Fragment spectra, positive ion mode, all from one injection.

{"title": "S1", "precursorMz": 330.1369, "collisionEnergy": 20, "z": "1+", "masses": [89.060, 90.063, 109.065, 122.027, 130.050, 149.096, 164.038, 167.107, 225.106, 284.044], "heights": [3491, 2043, 7354, 5542, 9082, 1852, 10000, 3230, 2534, 2231], "ann": ["C4H9O2+", "", "C7H9O+", "C3H8NO2S+", "C5H8NO3+", "C10H13O+ (loss of C5H11NO4S)", "C5H10NO3S+ (loss of C10H14O2)", "C10H15O2+ (loss of C5H9NO3S)", "", ""]}
Assignment: The ion is C15H24NO5S+. Class: Carboxylic acids and derivatives. Confidence 0.99.

{"title": "S2", "precursorMz": 254.0595, "collisionEnergy": 10, "z": "1+", "masses": [147.079, 156.012, 188.082, 190.098, 206.082, 208.097, 231.032, 236.092, 237.058, 254.060], "heights": [135, 663, 286, 183, 226, 198, 137, 223, 145, 10000], "ann": ["C8H9N3+•", "C6H6NO2S+ (loss of C4H6N2O)", "C10H10N3O+ (loss of H2O2S)", "C10H12N3O+ (loss of O2S)", "", "", "", "", "C10H11N3O2S+•", "C10H12N3O3S+ (precursor)"]}
Assignment: C10H12N3O3S+; most likely C10H11N3O3S as [M+H]+. No structure assigned. Class: Benzene and substituted derivatives. Confidence 1.00.

{"title": "S3", "precursorMz": 318.1010, "collisionEnergy": 15, "z": "1+", "masses": [135.081, 178.087, 179.070, 196.097, 197.081, 213.058, 254.085, 282.080, 301.074, 318.101], "heights": [652, 609, 715, 936, 949, 1174, 685, 536, 645, 10000], "ann": ["C9H11O+ (loss of C4H9NO5S)", "C10H12NO2+ (loss of C3H8O4S)", "C10H11O3+ (loss of C3H9NO3S)", "C10H14NO3+ (loss of C3H6O3S)", "C10H13O4+ (loss of C3H7NO2S)", "C10H13O3S+ (loss of C3H7NO3)", "C12H16NO3S+ (loss of CH2O2 + H2O)", "C13H16NO4S+ (loss of 2 H2O)", "C13H17O6S+ (loss of NH3)", "C13H20NO6S+ (precursor)"]}
Assignment: The ion is C13H20NO6S+. Class: Carboxylic acids and derivatives. Confidence 1.00.

{"title": "S4", "precursorMz": 210.0764, "collisionEnergy": 20, "z": "1+", "masses": [135.044, 158.988, 168.972, 186.983], "heights": [10000, 560, 434, 671], "ann": ["C8H7O2+ (loss of C2H5NO2)", "", "", ""]}
Assignment: The ion is C10H12NO4+. Confidence 0.98.

{"title": "S5", "precursorMz": 302.1969, "collisionEnergy": 25, "z": "1+", "masses": [60.081, 81.070, 85.029, 99.081, 139.039, 145.050, 158.061, 243.123, 256.117, 302.197], "heights": [491, 2681, 616, 4717, 385, 254, 445, 583, 329, 10000], "ann": ["C3H10N+", "C6H9+", "C4H5O2+", "C6H11O+", "C7H7O3+ (loss of C8H21NO2)", "C6H9O4+ (loss of C9H19NO)", "C10H8NO+ (loss of C5H20O4)", "C12H19O5+ (loss of C3H9N)", "", "C15H28NO5+ (precursor)"]}
Assignment: C15H28NO5+; most likely C15H27NO5 as [M+H]+. No structure assigned. Confidence 0.92.
Candidates for C15H27NO5 [M+H]+, with the chance of each: CC1CCCC(CC(=O)OC(CC(=O)[O-])C[N+](C)(C)C)O1 (in silico), p=0.12 | CCC1CCC(CC(=O)OC(CC(=O)[O-])C[N+](C)(C)C)O1 (in silico), p=0.03 | not listed, p=0.85

{"title": "S6", "precursorMz": 390.1400, "collisionEnergy": 60, "z": "1+", "masses": [70.065, 79.054, 85.028, 91.054, 107.085, 120.081, 130.065, 137.060, 146.060, 214.086], "heights": [836, 955, 1721, 1271, 905, 906, 2705, 10000, 779, 2390], "ann": ["", "C6H7+", "C4H5O2+", "C7H7+", "C8H11+", "", "", "C8H9O2+", "", "C13H12NO2+ (loss of C3H12O8)"]}
Assignment: Tentative composition C16H24NO10+. Confidence 0.57.

{"title": "S7", "precursorMz": 423.1268, "collisionEnergy": 25, "z": "1+", "masses": [177.055, 199.021, 247.058, 247.094, 247.131, 247.144, 284.112, 302.103, 302.122, 423.126], "heights": [480, 488, 1192, 10000, 884, 548, 352, 431, 1079, 3315], "ann": ["C10H9O3+", "C6H8NaO6+", "C11H12NaO5+ (loss of C7H12O5)", "C12H16NaO4+ (loss of C6H8O6)", "C13H20NaO3+ (loss of C5H4O7)", "", "", "", "", "C18H24NaO10+ (precursor)"]}
Assignment: C18H24NaO10+; most likely C18H24O10 as [M+Na]+. No structure assigned. Confidence 0.95.

{"title": "S8", "precursorMz": 386.2388, "collisionEnergy": 40, "z": "1+", "masses": [87.044, 89.060, 103.039, 131.071, 133.086, 135.044, 195.060, 284.116, 318.161, 346.156], "heights": [4401, 6424, 10000, 916, 2407, 881, 784, 1065, 1069, 1756], "ann": ["C4H7O2+", "C4H9O2+", "C4H7O3+", "C6H11O3+", "C6H13O3+", "C8H7O2+", "", "", "", ""]}
Assignment: C16H36NO9+; most likely C16H32O9 as [M+NH4]+. No structure assigned. Confidence 0.92.
Candidates for C16H32O9 [M+NH4]+, with the chance of each: CCOC(=O)COCCOCCOCCOCCOCCOCCO, p=0.47 | COC(=O)CCOCCOCCOCCOCCOCCOCCO, p=0.04 | OCCOCCOCCOC=COCCOCCOCCOCCO (in silico), p=0.03 | not listed, p=0.46

{"title": "S9", "precursorMz": 364.1973, "collisionEnergy": 15, "z": "1+", "masses": [130.051, 157.123, 170.154, 178.227, 188.165, 199.108, 260.041, 276.158, 317.996, 364.192], "heights": [273, 977, 10000, 320, 9443, 533, 495, 2452, 833, 1034], "ann": ["", "C9H17O2+", "C10H20NO+ (loss of C6H10O7)", "", "C10H22NO2+ (loss of C6H8O6)", "", "", "", "", ""]}
Assignment: C16H30NO8+; most likely C16H29NO8 as [M+H]+. No structure assigned. Confidence 0.90.

{"title": "S10", "precursorMz": 426.1401, "collisionEnergy": 15, "z": "1+", "masses": [147.044, 249.074, 249.110, 250.078, 250.106, 250.181, 323.077, 366.119, 380.074, 426.143], "heights": [10000, 415, 434, 821, 1543, 994, 5859, 428, 743, 2876], "ann": ["C9H7O2+", "", "", "", "", "", "C15H15O8+ (loss of C4H9NO2)", "C17H20NO8+ (loss of C2H4O2)", "", "C19H24NO10+ (precursor)"]}
Assignment: The ion is C19H24NO10+. Class: Organooxygen compounds. Confidence 0.95.

{"title": "S11", "precursorMz": 242.0117, "collisionEnergy": 10, "z": "1+", "masses": [85.028, 162.055, 163.058, 236.023, 242.012], "heights": [139, 3928, 310, 94, 10000], "ann": ["", "C9H8NO2+ (loss of SO3)", "", "", "C9H8NO5S+ (precursor)"]}
Assignment: C9H8NO5S+; most likely C9H7NO5S as [M+H]+. No structure assigned. Confidence 0.98.
Candidates for C9H7NO5S [M+H]+, with the chance of each: (8-hydroxyquinolin-5-yl) hydrogen sulfate, O=S(=O)(O)Oc1ccc(O)c2ncccc12, p=0.18 | not listed, p=0.82

{"title": "S12", "precursorMz": 392.1708, "collisionEnergy": 15, "z": "1+", "masses": [149.024, 216.064, 216.139, 374.160, 392.171], "heights": [137, 208, 2815, 135, 10000], "ann": ["C8H5O3+", "", "C14H18NO+ (loss of C6H8O6)", "C20H24NO6+ (loss of H2O)", "C20H26NO7+ (precursor)"]}
Assignment: The ion is C20H26NO7+. Confidence 0.95.

{"title": "S13", "precursorMz": 359.1316, "collisionEnergy": 20, "z": "1+", "masses": [165.092, 178.227, 183.100, 199.022, 270.080, 313.130, 341.125, 359.132], "heights": [246, 497, 10000, 399, 375, 290, 202, 825], "ann": ["", "", "C8H16NaO3+ (loss of C6H8O6)", "", "", "", "", "C14H24NaO9+ (precursor)"]}
Assignment: C14H24NaO9+; most likely C14H24O9 as [M+Na]+. No structure assigned. Confidence 0.97.

{"title": "S14", "precursorMz": 364.1972, "collisionEnergy": 20, "z": "1+", "masses": [70.065, 157.123, 170.154, 171.113, 188.165, 199.108, 260.041, 276.159, 299.985, 317.996], "heights": [375, 1045, 10000, 330, 7861, 577, 465, 2793, 280, 933], "ann": ["", "C9H17O2+", "C10H20NO+ (loss of C6H10O7)", "", "C10H22NO2+ (loss of C6H8O6)", "", "", "", "", ""]}
Assignment: C16H30NO8+; most likely C16H29NO8 as [M+H]+. No structure assigned. Confidence 0.90.

{"title": "S15", "precursorMz": 242.0118, "collisionEnergy": 25, "z": "1+", "masses": [162.055, 163.058, 242.012], "heights": [10000, 786, 354], "ann": ["C9H8NO2+ (loss of SO3)", "", "C9H8NO5S+ (precursor)"]}
Assignment: C9H8NO5S+; most likely C9H7NO5S as [M+H]+. No structure assigned. Confidence 0.98.
Candidates for C9H7NO5S [M+H]+, with the chance of each: (8-hydroxyquinolin-5-yl) hydrogen sulfate, O=S(=O)(O)Oc1ccc(O)c2ncccc12, p=0.18 | not listed, p=0.82

{"title": "S16", "precursorMz": 534.2404, "collisionEnergy": 30, "z": "1+", "masses": [87.044, 89.060, 103.039, 131.070, 133.086, 147.066, 175.096, 177.112, 207.123, 341.181], "heights": [1735, 5132, 10000, 1274, 7617, 1912, 1533, 1490, 1511, 3372], "ann": ["C4H7O2+", "C4H9O2+", "C4H7O3+", "C6H11O3+", "C6H13O3+", "C6H11O4+", "C8H15O4+", "C8H17O4+", "C9H19O5+", "C14H29O9+ (loss of C6H11NO6)"]}
Assignment: C20H40NO15+; most likely C20H36O15 as [M+NH4]+. No structure assigned. Class: Organooxygen compounds. Confidence 0.95.
Candidates for C20H36O15 [M+NH4]+, with the chance of each: O=C(COCCOCCOCCOCCOCCOCCO)OC1OC(C(=O)O)C(O)C(O)C1O (in silico), p=0.15 | not listed, p=0.85

{"title": "S17", "precursorMz": 372.2232, "collisionEnergy": 25, "z": "1+", "masses": [87.044, 89.060, 103.039, 131.071, 133.086, 147.065, 178.123, 196.044, 196.069, 341.181], "heights": [2236, 7490, 10000, 1639, 8623, 1703, 3230, 2852, 1755, 5503], "ann": ["C4H7O2+", "C4H9O2+", "C4H7O3+", "C6H11O3+", "C6H13O3+", "C6H11O4+", "C11H16NO+ (loss of C4H18O8)", "", "", "C14H29O9+ (loss of CH5N)"]}
Assignment: The ion is C15H34NO9+. Confidence 0.95.

{"title": "S18", "precursorMz": 297.0883, "collisionEnergy": 20, "z": "1+", "masses": [121.029, 138.053, 200.035, 209.129, 232.928, 251.139, 251.180, 269.093, 274.093, 297.088], "heights": [72, 86, 2267, 87, 86, 170, 113, 73, 76, 10000], "ann": ["", "", "C6H11NNaO3S+ (loss of C5H7NO)", "", "", "", "", "", "", "C11H18N2NaO4S+ (precursor)"]}
Assignment: C11H18N2NaO4S+; most likely C11H18N2O4S as [M+Na]+. No structure assigned. Class: Carboxylic acids and derivatives. Confidence 0.99.
Candidates for C11H18N2O4S [M+Na]+, with the chance of each: CSCCC(NC=O)C(=O)N1CCCC1C(=O)O (in silico), p=0.22 | not listed, p=0.78

{"title": "S19", "precursorMz": 251.0851, "collisionEnergy": 10, "z": "1+", "masses": [85.029, 149.024, 167.034, 233.117, 234.058, 251.085], "heights": [1140, 291, 423, 291, 10000, 2708], "ann": ["C4H5O2+ (loss of C8H10N2S)", "", "", "", "C12H12NO2S+ (loss of NH3)", "C12H15N2O2S+ (precursor)"]}
Assignment: The ion is C12H15N2O2S+. Confidence 0.97.

{"title": "S20", "precursorMz": 385.1138, "collisionEnergy": 25, "z": "1+", "masses": [114.037, 147.044, 149.060, 163.076, 178.036, 191.071, 208.002, 209.081, 209.115, 339.007], "heights": [1317, 790, 5547, 786, 844, 2351, 1225, 10000, 6401, 797], "ann": ["", "C9H7O2+", "C9H9O2+", "C10H11O2+", "", "C11H11O3+ (loss of C6H10O7)", "", "C11H13O4+ (loss of C6H8O6)", "", ""]}
Assignment: The ion is C17H21O10+. Confidence 0.99.

{"title": "S21", "precursorMz": 258.1241, "collisionEnergy": 30, "z": "1+", "masses": [85.029, 130.065, 168.081, 171.009, 184.052, 186.091, 189.020, 196.076, 213.102, 215.039], "heights": [2279, 7651, 2290, 1730, 3779, 1671, 1405, 3523, 10000, 2032], "ann": ["C4H5O2+ (loss of C10H11N3)", "C9H8N+ (loss of C5H8N2O2)", "C12H10N+ (loss of C2H6N2O2)", "", "C12H8O2+•", "C12H12NO+ (loss of C2H4N2O)", "", "C13H10NO+ (loss of CH6N2O)", "C13H13N2O+ (loss of CH3NO)", ""]}
Assignment: The ion is C14H16N3O2+. Confidence 0.98.

{"title": "S22", "precursorMz": 315.1557, "collisionEnergy": 15, "z": "1+", "masses": [129.066, 147.077, 151.076, 186.113, 187.112, 221.079, 279.135, 288.065, 297.145, 315.156], "heights": [1694, 2134, 4284, 2135, 1804, 1482, 1499, 1963, 2598, 10000], "ann": ["C5H9N2O2+ (loss of C9H14O4)", "C5H11N2O3+ (loss of C9H12O3)", "C9H11O2+ (loss of C5H12N2O4)", "C9H16NO3+ (loss of C5H7NO3)", "C13H15O+ (loss of CH8N2O5)", "", "C14H19N2O4+ (loss of 2 H2O)", "", "C14H21N2O5+ (loss of H2O)", "C14H23N2O6+ (precursor)"]}
Assignment: The ion is C14H23N2O6+. Class: Carboxylic acids and derivatives. Confidence 0.93.

{"title": "S23", "precursorMz": 423.1630, "collisionEnergy": 15, "z": "1+", "masses": [247.094, 247.131, 335.044, 363.039, 381.027, 423.162], "heights": [836, 6787, 180, 234, 211, 10000], "ann": ["C12H16NaO4+ (loss of C7H12O5)", "C13H20NaO3+ (loss of C6H8O6)", "", "", "", "C19H28NaO9+ (precursor)"]}
Assignment: C19H28NaO9+; most likely C19H28O9 as [M+Na]+. No structure assigned. Confidence 0.93.

{"title": "S24", "precursorMz": 265.1648, "collisionEnergy": 40, "z": "1+", "masses": [56.965, 58.065, 84.045, 84.960, 87.044, 89.060, 91.054, 95.086, 119.086, 130.050], "heights": [808, 827, 2295, 1560, 1738, 10000, 2299, 919, 1362, 3008], "ann": ["", "", "", "", "C4H7O2+ (loss of C8H18O4)", "C4H9O2+ (loss of C8H16O4)", "C7H7+ (loss of C5H18O6)", "C7H11+ (loss of C5H14O6)", "C9H11+ (loss of C3H14O6)", ""]}
Assignment: C12H25O6+; most likely C12H24O6 as [M+H]+. No structure assigned. Confidence 0.91.
Candidates, with the chance of each: 18-Crown-6, C1COCCOCCOCCOCCOCCO1 as [M+H]+, p=0.37 | Hexaethylene glycol, OCCOCCOCCOCCOCCOCCO as [M+H-H2O]+, p=0.08 | 1,3,6,9,12,15-hexaoxacyclooctadecane, C1COCCOCCOCCOCCOCOC1 as [M+H]+, p=0.04 | 15-methyl-1,4,7,10,13-pentaoxacyclohexadecan-15-ol, CC1(O)COCCOCCOCCOCCOC1 as [M+H]+, p=0.03 | not listed, p=0.48

{"title": "S25", "precursorMz": 265.1649, "collisionEnergy": 30, "z": "1+", "masses": [84.045, 84.960, 87.044, 89.060, 91.054, 119.086, 130.050, 133.086, 136.076, 223.112], "heights": [322, 343, 1129, 10000, 335, 361, 1824, 676, 293, 352], "ann": ["", "", "C4H7O2+ (loss of C8H18O4)", "C4H9O2+ (loss of C8H16O4)", "", "", "", "C6H13O3+ (loss of C6H12O3)", "", ""]}
Assignment: C12H25O6+; most likely C12H24O6 as [M+H]+. No structure assigned. Confidence 0.93.
Candidates, with the chance of each: 18-Crown-6, C1COCCOCCOCCOCCOCCO1 as [M+H]+, p=0.37 | Hexaethylene glycol, OCCOCCOCCOCCOCCOCCO as [M+H-H2O]+, p=0.08 | 1,3,6,9,12,15-hexaoxacyclooctadecane, C1COCCOCCOCCOCCOCOC1 as [M+H]+, p=0.04 | 15-methyl-1,4,7,10,13-pentaoxacyclohexadecan-15-ol, CC1(O)COCCOCCOCCOCCOC1 as [M+H]+, p=0.03 | not listed, p=0.48

{"title": "S26", "precursorMz": 188.1647, "collisionEnergy": 20, "z": "1+", "masses": [57.070, 69.070, 71.086, 88.022, 106.086, 111.117, 129.128, 146.060, 170.154, 188.165], "heights": [1710, 1367, 1414, 1346, 2930, 5059, 7573, 1946, 10000, 9956], "ann": ["C4H9+ (loss of C6H13NO2)", "C5H9+ (loss of C5H13NO2)", "C5H11+ (loss of C5H11NO2)", "", "C4H12NO2+ (loss of C6H10)", "C8H15+ (loss of C2H7NO2)", "C8H17O+ (loss of C2H5NO)", "", "C10H20NO+ (loss of H2O)", "C10H22NO2+ (precursor)"]}
Assignment: C10H22NO2+; most likely C10H21NO2 as [M+H]+. No structure assigned. Confidence 0.82.

{"title": "S27", "precursorMz": 426.1402, "collisionEnergy": 20, "z": "1+", "masses": [147.044, 232.098, 233.081, 249.074, 249.110, 250.107, 250.143, 250.180, 323.076, 426.145], "heights": [10000, 648, 807, 671, 964, 3560, 823, 1096, 1371, 1118], "ann": ["C9H7O2+", "C13H14NO3+ (loss of C6H10O7)", "C13H13O4+ (loss of C6H11NO6)", "", "", "C13H16NO4+ (loss of C6H8O6)", "", "", "C15H15O8+ (loss of C4H9NO2)", "C19H24NO10+ (precursor)"]}
Assignment: The ion is C19H24NO10+. This ion alone may not settle the call. Confidence 0.95.

{"title": "S28", "precursorMz": 422.1384, "collisionEnergy": 40, "z": "1+", "masses": [130.065, 193.122, 195.059, 224.071, 226.074, 241.097, 246.113, 255.113, 283.107, 301.118], "heights": [964, 930, 1118, 1039, 1304, 2474, 2343, 10000, 1798, 1570], "ann": ["C9H8N+", "C12H17O2+", "C9H11N2OS+", "", "", "C14H13N2O2+ (loss of C5H11NO4S)", "C14H16NO3+ (loss of C5H8N2O3S)", "C15H15N2O2+ (loss of C4H9NO4S)", "C16H15N2O3+ (loss of C3H9NO3S)", ""]}
Assignment: C19H24N3O6S+; most likely C19H23N3O6S as [M+H]+. No structure assigned. Confidence 0.91.

{"title": "S29", "precursorMz": 315.1960, "collisionEnergy": 30, "z": "1+", "masses": [187.112, 199.112, 211.065, 213.128, 214.918, 223.904, 227.143, 232.929, 269.191, 315.196], "heights": [10000, 946, 854, 623, 895, 636, 967, 1025, 1421, 2405], "ann": ["C13H15O+ (loss of C7H12O2)", "C14H15O+ (loss of C6H12O2)", "", "C15H17O+ (loss of C5H10O2)", "", "", "C16H19O+ (loss of C4H8O2)", "", "C19H25O+ (loss of CH2O2)", "C20H27O3+ (precursor)"]}
Assignment: C20H27O3+; most likely C20H26O3 as [M+H]+. No structure assigned. Class: Prenol lipids. Confidence 0.93.
Candidates for C20H26O3 [M+H]+, with the chance of each: CC(C)c1ccc2c(c1)C(=O)CC1C(C)(C(=O)O)CCCC21C, p=0.34 | CC(C)c1ccc2c(c1)C(=O)CC1C(C)(OC=O)CCCC21C, p=0.04 | not listed, p=0.62

{"title": "S30", "precursorMz": 373.1110, "collisionEnergy": 30, "z": "1+", "masses": [171.044, 190.981, 197.079, 197.116, 197.129, 199.021, 208.992, 233.069, 331.064, 349.074], "heights": [372, 231, 10000, 327, 369, 308, 320, 265, 1343, 356], "ann": ["", "", "C8H14NaO4+ (loss of C6H8O6)", "", "", "", "", "", "C11H16NaO10+ (loss of C3H6)", ""]}
Assignment: C14H22NaO10+; most likely C14H22O10 as [M+Na]+. No structure assigned. Confidence 0.94.

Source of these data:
Study organism: Homo sapiens
Study: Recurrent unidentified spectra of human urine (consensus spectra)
